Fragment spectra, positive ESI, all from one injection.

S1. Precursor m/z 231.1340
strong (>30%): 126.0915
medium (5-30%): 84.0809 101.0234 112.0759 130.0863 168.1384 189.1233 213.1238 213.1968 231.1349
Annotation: C10H19N2O4+; most likely C10H18N2O4 as [M+H]+. No structure assigned. Likely class: Carboxylic acids and derivatives. (p = 0.99). Eluted at 7.1 min.
Assigned peaks: 84.0809 C5H10N+ (C5H9NO4 lost); 101.0234 C4H5O3+ (C6H14N2O lost); 112.0759 C6H10NO+ (C4H9NO3 lost); 126.0915 C7H12NO+ (C3H7NO3 lost); 130.0863 C6H12NO2+ (C4H7NO2 lost); 189.1233 C8H17N2O3+ (C2H2O lost); 213.1238 C10H17N2O3+ (H2O lost); 231.1349 C10H19N2O4+ (precursor)
Candidates for C10H18N2O4 [M+H]+, with the chance of each: N,N'-Diacetyl-lysine, CC(=O)NCCCCC(NC(C)=O)C(=O)O, p=0.50; other, p=0.50

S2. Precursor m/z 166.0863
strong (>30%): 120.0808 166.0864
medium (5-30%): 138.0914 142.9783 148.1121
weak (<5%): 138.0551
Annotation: Ion formula C9H12NO2+; adduct and structure open. (p = 1.00). Eluted at 7.3 min.
Assigned peaks: 120.0808 C8H10N+ (CH2O2 lost); 138.0551 C7H8NO2+ (C2H4 lost); 138.0914 C8H12NO+ (CO lost); 166.0864 C9H12NO2+ (precursor)
Candidates for C9H11NO2 [M+H]+, with the chance of each: Phenylalanine, NC(Cc1ccccc1)C(=O)O, p=0.30; other, p=0.70

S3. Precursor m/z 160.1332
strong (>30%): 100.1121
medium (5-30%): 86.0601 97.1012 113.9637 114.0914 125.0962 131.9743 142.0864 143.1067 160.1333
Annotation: Ion formula C8H18NO2+; adduct and structure open. (p = 1.00). Eluted at 7.6 min.
Assigned peaks: 86.0601 C4H8NO+ (C4H10O lost); 97.1012 C7H13+ (CH5NO2 lost); 100.1121 C6H14N+ (C2H4O2 lost); 114.0914 C6H12NO+ (C2H6O lost); 125.0962 C8H13O+ (H2O + NH3 lost); 143.1067 C8H15O2+ (NH3 lost); 160.1333 C8H18NO2+ (precursor)

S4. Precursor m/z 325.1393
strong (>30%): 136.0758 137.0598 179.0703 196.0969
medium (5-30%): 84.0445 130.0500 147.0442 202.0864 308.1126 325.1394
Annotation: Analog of Glutamyltyrosine (NC(CCC(O)=NC(Cc1ccc(O)cc1)C(=O)O)C(=O)O); mass difference +14.0157, +CH2. Ion C15H21N2O6+, neutral C15H20N2O6. Most simply one more CH2 (methylated form or homolog), position undetermined. Eluted at 7.9 min.
Assigned peaks: 84.0445 C4H6NO+; 130.0500 C5H8NO3+ (C10H13NO3 lost); 136.0758 C8H10NO+ (C7H11NO5 lost); 137.0598 C8H9O2+ (C7H12N2O4 lost); 147.0442 C9H7O2+ (C6H14N2O4 lost); 179.0703 C10H11O3+ (C5H10N2O3 lost); 196.0969 C10H14NO3+ (C5H7NO3 lost); 202.0864 C12H12NO2+ (C3H9NO4 lost); 308.1126 C15H18NO6+ (NH3 lost); 325.1394 C15H21N2O6+ (precursor)

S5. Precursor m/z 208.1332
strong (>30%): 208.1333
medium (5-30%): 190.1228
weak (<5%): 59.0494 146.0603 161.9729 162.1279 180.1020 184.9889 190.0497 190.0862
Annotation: Ion formula C12H18NO2+; adduct and structure open. (p = 0.99). Eluted at 7.6 min.
Assigned peaks: 59.0494 C3H7O+ (C9H11NO lost); 146.0603 C9H8NO+ (C3H10O lost); 162.1279 C11H16N+ (CH2O2 lost); 180.1020 C10H14NO2+ (C2H4 lost); 190.1228 C12H16NO+ (H2O lost); 208.1333 C12H18NO2+ (precursor)

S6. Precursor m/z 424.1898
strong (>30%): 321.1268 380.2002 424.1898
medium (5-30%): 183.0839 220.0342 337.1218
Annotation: Ion formula C20H30N3O5S+; adduct and structure open. (p = 0.98). Eluted at 7.1 min.
Assigned peaks: 183.0839 C10H15OS+; 321.1268 C16H21N2O3S+ (C4H9NO2 lost); 337.1218 C16H21N2O4S+ (C4H9NO lost); 380.2002 C19H30N3O3S+ (CO2 lost); 424.1898 C20H30N3O5S+ (precursor)

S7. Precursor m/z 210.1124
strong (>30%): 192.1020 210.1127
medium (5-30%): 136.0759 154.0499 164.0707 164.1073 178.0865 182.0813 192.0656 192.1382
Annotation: C11H16NO3+; most likely C11H15NO3 as [M+H]+. No structure assigned. (p = 0.90). Eluted at 7.0 min.
Assigned peaks: 136.0759 C8H10NO+ (C3H6O2 lost); 154.0499 C7H8NO3+ (C4H8 lost); 164.0707 C9H10NO2+ (C2H6O lost); 164.1073 C10H14NO+ (CH2O2 lost); 178.0865 C10H12NO2+ (CH4O lost); 182.0813 C9H12NO3+ (C2H4 lost); 192.1020 C11H14NO2+ (H2O lost); 210.1127 C11H16NO3+ (precursor)

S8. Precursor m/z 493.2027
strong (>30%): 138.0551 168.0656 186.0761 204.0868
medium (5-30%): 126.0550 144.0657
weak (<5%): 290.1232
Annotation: Ion formula C20H33N2O12+; adduct and structure open. Likely class: Organooxygen compounds. (p = 1.00). Eluted at 7.4 min.
Assigned peaks: 126.0550 C6H8NO2+; 138.0551 C7H8NO2+; 144.0657 C6H10NO3+; 168.0656 C8H10NO3+; 186.0761 C8H12NO4+; 204.0868 C8H14NO5+; 290.1232 C12H20NO7+

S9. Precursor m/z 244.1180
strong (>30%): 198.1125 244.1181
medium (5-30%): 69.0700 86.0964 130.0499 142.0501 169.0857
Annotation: Ion formula C11H18NO5+; adduct and structure open. Likely class: Carboxylic acids and derivatives. (p = 1.00). Eluted at 7.5 min.
Assigned peaks: 69.0700 C5H9+ (C6H9NO5 lost); 86.0964 C5H12N+ (C6H6O5 lost); 130.0499 C5H8NO3+ (C6H10O2 lost); 142.0501 C6H8NO3+ (C5H10O2 lost); 169.0857 C9H13O3+ (C2H5NO2 lost); 198.1125 C10H16NO3+ (CH2O2 lost); 244.1181 C11H18NO5+ (precursor)

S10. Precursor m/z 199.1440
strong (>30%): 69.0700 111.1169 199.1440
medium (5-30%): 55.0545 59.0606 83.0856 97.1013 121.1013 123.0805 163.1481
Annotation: Ion formula C10H19N2O2+; adduct and structure open. (p = 0.99). Eluted at 7.0 min.
Assigned peaks: 55.0545 C4H7+ (C6H12N2O2 lost); 59.0606 C2H7N2+ (C8H12O2 lost); 69.0700 C5H9+ (C5H10N2O2 lost); 83.0856 C6H11+ (C4H8N2O2 lost); 97.1013 C7H13+ (C3H6N2O2 lost); 111.1169 C8H15+ (C2H4N2O2 lost); 123.0805 C8H11O+ (C2H8N2O lost); 199.1440 C10H19N2O2+ (precursor)

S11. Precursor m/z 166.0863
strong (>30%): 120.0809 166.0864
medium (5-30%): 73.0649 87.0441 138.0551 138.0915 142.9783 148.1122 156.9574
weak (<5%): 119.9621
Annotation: Ion formula C9H12NO2+; adduct and structure open. (p = 1.00). Eluted at 7.7 min.
Assigned peaks: 73.0649 C4H9O+ (C5H3NO lost); 87.0441 C4H7O2+ (C5H5N lost); 120.0809 C8H10N+ (CH2O2 lost); 138.0551 C7H8NO2+ (C2H4 lost); 138.0915 C8H12NO+ (CO lost); 166.0864 C9H12NO2+ (precursor)
Candidates for C9H11NO2 [M+H]+, with the chance of each: Phenylalanine, NC(Cc1ccccc1)C(=O)O, p=0.30; other, p=0.70

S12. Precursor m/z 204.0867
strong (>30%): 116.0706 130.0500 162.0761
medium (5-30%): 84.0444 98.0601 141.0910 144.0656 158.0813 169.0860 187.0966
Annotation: Ion formula C8H14NO5+; adduct and structure open. (p = 1.00). Eluted at 7.3 min.
Assigned peaks: 84.0444 C4H6NO+ (C4H8O4 lost); 98.0601 C5H8NO+ (C3H6O4 lost); 116.0706 C5H10NO2+ (C3H4O3 lost); 130.0500 C5H8NO3+ (C3H6O2 lost); 144.0656 C6H10NO3+ (C2H4O2 lost); 158.0813 C7H12NO3+ (CH2O2 lost); 162.0761 C6H12NO4+ (C2H2O lost)

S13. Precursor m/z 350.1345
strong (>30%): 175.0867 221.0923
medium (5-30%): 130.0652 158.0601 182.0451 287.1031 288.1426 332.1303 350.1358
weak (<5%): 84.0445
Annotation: C16H20N3O6+; most likely C16H19N3O6 as [M+H]+. No structure assigned. (p = 0.98). Eluted at 7.7 min.
Assigned peaks: 84.0445 C4H6NO+; 130.0652 C9H8N+; 158.0601 C10H8NO+ (C6H12N2O5 lost); 175.0867 C10H11N2O+ (C6H9NO5 lost); 182.0451 C8H8NO4+ (C8H12N2O2 lost); 221.0923 C11H13N2O3+ (C5H7NO3 lost); 287.1031 C15H15N2O4+ (CH5NO2 lost); 350.1358 C16H20N3O6+ (precursor)
Candidates for C16H19N3O6 [M+H]+, with the chance of each: NC(CCC(=O)NC(CC1C(O)=Nc2ccccc21)C(=O)O)C(=O)O (in silico), p=0.12; NC(CCC(=O)NC(Cc1c[nH]c2ccc(O)cc12)C(=O)O)C(=O)O, p=0.04; other, p=0.84

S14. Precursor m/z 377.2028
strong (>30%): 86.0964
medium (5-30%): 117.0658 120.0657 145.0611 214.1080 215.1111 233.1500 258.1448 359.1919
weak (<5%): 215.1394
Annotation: C15H29N4O7+; most likely C15H28N4O7 as [M+H]+. No structure assigned. (p = 1.00). Eluted at 7.1 min.
Assigned peaks: 86.0964 C5H12N+; 117.0658 C4H9N2O2+; 120.0657 C4H10NO3+; 145.0611 C5H9N2O3+; 214.1080 C10H16NO4+ (C5H13N3O3 lost); 215.1394 C10H19N2O3+ (C5H10N2O4 lost); 233.1500 C10H21N2O4+ (C5H8N2O3 lost); 258.1448 C11H20N3O4+ (C4H9NO3 lost); 359.1919 C15H27N4O6+ (H2O lost)

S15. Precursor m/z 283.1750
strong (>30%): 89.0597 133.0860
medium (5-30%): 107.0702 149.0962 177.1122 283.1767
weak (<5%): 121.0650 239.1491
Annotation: C12H26O7, seen as [M+H]+. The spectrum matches Hexaethylene glycol, OCCOCCOCCOCCOCCOCCO (MSI level 2). Stereochemistry is not determined. Eluted at 7.9 min.
Assigned peaks: 89.0597 C4H9O2+ (*CCOCCO); 133.0860 C6H13O3+ (*CCOCCOCCO); 177.1122 C8H17O4+ (*CCOCCOCCOCCO); 239.1491 C10H23O6+ (C2H4O lost); 283.1767 C12H27O7+ (precursor)

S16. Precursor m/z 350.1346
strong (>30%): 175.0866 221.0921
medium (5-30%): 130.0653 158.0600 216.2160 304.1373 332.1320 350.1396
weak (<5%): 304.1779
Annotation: C16H20N3O6+; most likely C16H19N3O6 as [M+H]+. No structure assigned. Likely class: Carboxylic acids and derivatives. (p = 0.98). Eluted at 7.3 min.
Assigned peaks: 130.0653 C9H8N+; 158.0600 C10H8NO+ (C6H12N2O5 lost); 175.0866 C10H11N2O+ (C6H9NO5 lost); 221.0921 C11H13N2O3+ (C5H7NO3 lost)
Candidates for C16H19N3O6 [M+H]+, with the chance of each: NC(CCC(=O)NC(CC1C(O)=Nc2ccccc21)C(=O)O)C(=O)O (in silico), p=0.12; NC(CCC(=O)NC(Cc1c[nH]c2ccc(O)cc12)C(=O)O)C(=O)O, p=0.04; other, p=0.84

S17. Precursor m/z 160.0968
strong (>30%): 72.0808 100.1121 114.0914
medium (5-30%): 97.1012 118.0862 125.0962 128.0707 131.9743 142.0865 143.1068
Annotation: C7H14NO3+; most likely C7H13NO3 as [M+H]+. No structure assigned. (p = 0.99). Eluted at 7.7 min.
Assigned peaks: 72.0808 C4H10N+ (C3H4O3 lost); 114.0914 C6H12NO+ (CH2O2 lost); 118.0862 C5H12NO2+ (C2H2O lost); 128.0707 C6H10NO2+ (CH4O lost); 142.0865 C7H12NO2+ (H2O lost)

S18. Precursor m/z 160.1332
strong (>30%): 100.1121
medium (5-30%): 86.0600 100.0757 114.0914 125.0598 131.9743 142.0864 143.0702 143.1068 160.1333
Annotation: Ion formula C8H18NO2+; adduct and structure open. (p = 1.00). Eluted at 7.2 min.
Assigned peaks: 86.0600 C4H8NO+ (C4H10O lost); 100.0757 C5H10NO+ (C3H8O lost); 100.1121 C6H14N+ (C2H4O2 lost); 114.0914 C6H12NO+ (C2H6O lost); 143.1068 C8H15O2+ (NH3 lost); 160.1333 C8H18NO2+ (precursor)

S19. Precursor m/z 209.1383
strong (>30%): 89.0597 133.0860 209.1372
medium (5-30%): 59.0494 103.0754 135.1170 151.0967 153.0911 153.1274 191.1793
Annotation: C9H21O5+; most likely C9H20O5 as [M+H]+. No structure assigned. (p = 0.99). Eluted at 7.6 min.
Assigned peaks: 59.0494 C3H7O+ (C6H14O4 lost); 89.0597 C4H9O2+ (C5H12O3 lost); 103.0754 C5H11O2+ (C4H10O3 lost); 133.0860 C6H13O3+ (C3H8O2 lost); 151.0967 C6H15O4+ (C3H6O lost); 209.1372 C9H21O5+ (precursor)

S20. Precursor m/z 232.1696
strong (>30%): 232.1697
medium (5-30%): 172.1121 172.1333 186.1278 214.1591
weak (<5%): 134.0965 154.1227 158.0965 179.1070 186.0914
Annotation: Ion formula C15H22NO+; adduct and structure open. (p = 0.99). Eluted at 7.7 min.
Assigned peaks: 134.0965 C9H12N+ (C6H10O lost); 154.1227 C9H16NO+ (C6H6 lost); 158.0965 C11H12N+ (C4H10O lost); 172.1121 C12H14N+ (C3H8O lost); 186.1278 C13H16N+ (C2H6O lost); 214.1591 C15H20N+ (H2O lost); 232.1697 C15H22NO+ (precursor)

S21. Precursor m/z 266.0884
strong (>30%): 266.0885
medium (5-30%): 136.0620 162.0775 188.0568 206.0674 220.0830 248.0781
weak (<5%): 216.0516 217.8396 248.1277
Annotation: C10H12N5O4+; most likely C10H11N5O4 as [M+H]+. No structure assigned. (p = 0.89). Eluted at 7.2 min.
Assigned peaks: 136.0620 C5H6N5+ (C5H6O4 lost); 162.0775 C7H8N5+ (C3H4O4 lost); 188.0568 C8H6N5O+ (C2H6O3 lost); 206.0674 C8H8N5O2+ (C2H4O2 lost); 216.0516 C9H6N5O2+ (CH6O2 lost); 220.0830 C9H10N5O2+ (CH2O2 lost); 248.0781 C10H10N5O3+ (H2O lost); 266.0885 C10H12N5O4+ (precursor)

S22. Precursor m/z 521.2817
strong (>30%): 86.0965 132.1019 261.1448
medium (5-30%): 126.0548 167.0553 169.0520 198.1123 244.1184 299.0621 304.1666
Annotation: Ion formula C22H41N4O10+; adduct and structure open. (p = 0.99). Eluted at 7.5 min.
Assigned peaks: 86.0965 C5H12N+; 126.0548 C6H8NO2+; 132.1019 C6H14NO2+; 167.0553 C5H11O6+; 198.1123 C10H16NO3+; 244.1184 C11H18NO5+; 261.1448 C11H21N2O5+

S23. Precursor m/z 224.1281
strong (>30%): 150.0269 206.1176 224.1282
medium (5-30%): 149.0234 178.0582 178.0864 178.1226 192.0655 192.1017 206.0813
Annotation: Ion formula C12H18NO3+; adduct and structure open. (p = 1.00). Eluted at 7.7 min.
Assigned peaks: 178.0864 C10H12NO2+ (C2H6O lost); 178.1226 C11H16NO+ (CH2O2 lost); 192.1017 C11H14NO2+ (CH4O lost); 206.1176 C12H16NO2+ (H2O lost); 224.1282 C12H18NO3+ (precursor)

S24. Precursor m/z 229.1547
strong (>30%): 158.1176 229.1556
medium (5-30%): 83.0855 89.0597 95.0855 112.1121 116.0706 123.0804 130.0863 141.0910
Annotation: C11H21N2O3+; most likely C11H20N2O3 as [M+H]+. No structure assigned. (p = 0.79). Eluted at 7.2 min.
Assigned peaks: 83.0855 C6H11+ (C5H10N2O3 lost); 95.0855 C7H11+ (C4H10N2O3 lost); 112.1121 C7H14N+ (C4H7NO3 lost); 116.0706 C5H10NO2+ (C6H11NO lost); 123.0804 C8H11O+ (C3H10N2O2 lost); 130.0863 C6H12NO2+ (C5H9NO lost); 141.0910 C8H13O2+ (C3H8N2O lost); 158.1176 C8H16NO2+ (C3H5NO lost); 229.1556 C11H21N2O3+ (precursor)

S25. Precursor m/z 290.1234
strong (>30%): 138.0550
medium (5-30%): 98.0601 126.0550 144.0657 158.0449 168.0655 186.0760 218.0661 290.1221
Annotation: Ion formula C12H20NO7+; adduct and structure open. (p = 1.00). Eluted at 7.5 min.
Assigned peaks: 98.0601 C5H8NO+ (C7H12O6 lost); 126.0550 C6H8NO2+ (C6H12O5 lost); 138.0550 C7H8NO2+ (C5H12O5 lost); 144.0657 C6H10NO3+ (C6H10O4 lost); 158.0449 C6H8NO4+ (C6H12O3 lost); 168.0655 C8H10NO3+ (C4H10O4 lost); 186.0760 C8H12NO4+ (C4H8O3 lost); 218.0661 C8H12NO6+ (C4H8O lost); 290.1221 C12H20NO7+ (precursor)
Candidates for C12H19NO7 [M+H]+, with the chance of each: C=C(C)C(=O)OC1OC(CO)C(O)C(O)C1NC(C)=O, p=0.13; CC(=O)N(C(=O)C1CC1)C1C(O)OC(CO)C(O)C1O (in silico), p=0.04; C=C(C)C(=O)OCC1OC(O)C(NC(C)=O)C(O)C1O, p=0.03; other, p=0.80

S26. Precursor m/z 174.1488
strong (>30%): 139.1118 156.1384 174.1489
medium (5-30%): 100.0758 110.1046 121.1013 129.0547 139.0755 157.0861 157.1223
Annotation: Ion formula C9H20NO2+; adduct and structure open. (p = 1.00). Eluted at 7.5 min.
Assigned peaks: 100.0758 C5H10NO+ (C4H10O lost); 139.1118 C9H15O+ (H2O + NH3 lost); 156.1384 C9H18NO+ (H2O lost); 157.1223 C9H17O2+ (NH3 lost); 174.1489 C9H20NO2+ (precursor)

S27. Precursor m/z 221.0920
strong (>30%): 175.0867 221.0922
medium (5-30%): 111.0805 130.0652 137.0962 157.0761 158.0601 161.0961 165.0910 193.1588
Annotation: C11H13N2O3+; most likely C11H12N2O3 as [M+H]+. No structure assigned. (p = 0.93). Eluted at 7.0 min.
Assigned peaks: 111.0805 C7H11O+ (C4H2N2O2 lost); 130.0652 C9H8N+ (C2H5NO3 lost); 137.0962 C9H13O+ (C2N2O2 lost); 157.0761 C10H9N2+ (CH2O2 + H2O lost); 158.0601 C10H8NO+ (CH5NO2 lost); 165.0910 C10H13O2+ (CN2O lost); 175.0867 C10H11N2O+ (CH2O2 lost); 221.0922 C11H13N2O3+ (precursor)
Candidates for C11H12N2O3 [M+H]+, with the chance of each: Oxindolylalanine, NC(CC1C(=O)Nc2ccccc21)C(=O)O, p=0.47; other, p=0.53

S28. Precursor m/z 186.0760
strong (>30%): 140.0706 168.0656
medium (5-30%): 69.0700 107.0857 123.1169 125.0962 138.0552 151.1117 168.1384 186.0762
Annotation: Ion formula C8H12NO4+; adduct and structure open. (p = 1.00). Eluted at 7.2 min.
Assigned peaks: 69.0700 C5H9+ (C3H3NO4 lost); 138.0552 C7H8NO2+ (CH4O2 lost); 140.0706 C7H10NO2+ (CH2O2 lost); 168.0656 C8H10NO3+ (H2O lost); 186.0762 C8H12NO4+ (precursor)

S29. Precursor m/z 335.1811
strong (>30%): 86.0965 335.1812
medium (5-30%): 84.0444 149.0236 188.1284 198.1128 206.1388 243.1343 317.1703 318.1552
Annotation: C14H27N2O7+; most likely C14H26N2O7 as [M+H]+. No structure assigned. Likely class: Carboxylic acids and derivatives. (p = 0.99). Eluted at 7.6 min.
Assigned peaks: 84.0444 C4H6NO+; 86.0965 C5H12N+; 149.0236 C8H5O3+ (C6H22N2O4 lost); 188.1284 C9H18NO3+ (C5H9NO4 lost); 198.1128 C10H16NO3+ (C4H11NO4 lost); 206.1388 C9H20NO4+ (C5H7NO3 lost); 243.1343 C11H19N2O4+ (C3H8O3 lost); 317.1703 C14H25N2O6+ (H2O lost); 318.1552 C14H24NO7+ (NH3 lost); 335.1812 C14H27N2O7+ (precursor)

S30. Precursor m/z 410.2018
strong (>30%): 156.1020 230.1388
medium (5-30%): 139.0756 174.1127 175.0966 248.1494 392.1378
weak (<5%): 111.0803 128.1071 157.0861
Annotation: C17H32NO10+; most likely C17H31NO10 as [M+H]+. No structure assigned. (p = 0.91). Eluted at 7.8 min.
Assigned peaks: 111.0803 C7H11O+; 128.1071 C7H14NO+; 139.0756 C8H11O2+; 156.1020 C8H14NO2+; 157.0861 C8H13O3+; 174.1127 C8H16NO3+; 175.0966 C8H15O4+; 230.1388 C11H20NO4+ (C6H12O6 lost); 248.1494 C11H22NO5+ (C6H10O5 lost)

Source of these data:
Listed for the study as a whole: Synechococcus, environmental samples
Acquired on: Q Exactive HF
Preparation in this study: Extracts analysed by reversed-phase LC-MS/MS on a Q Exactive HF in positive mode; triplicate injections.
Sample metadata: material: algae extract; method: positive mode LC-MS/MS, Q Exactive HF
Data set: DOM Interlab-LCMS 2021 - Lab24
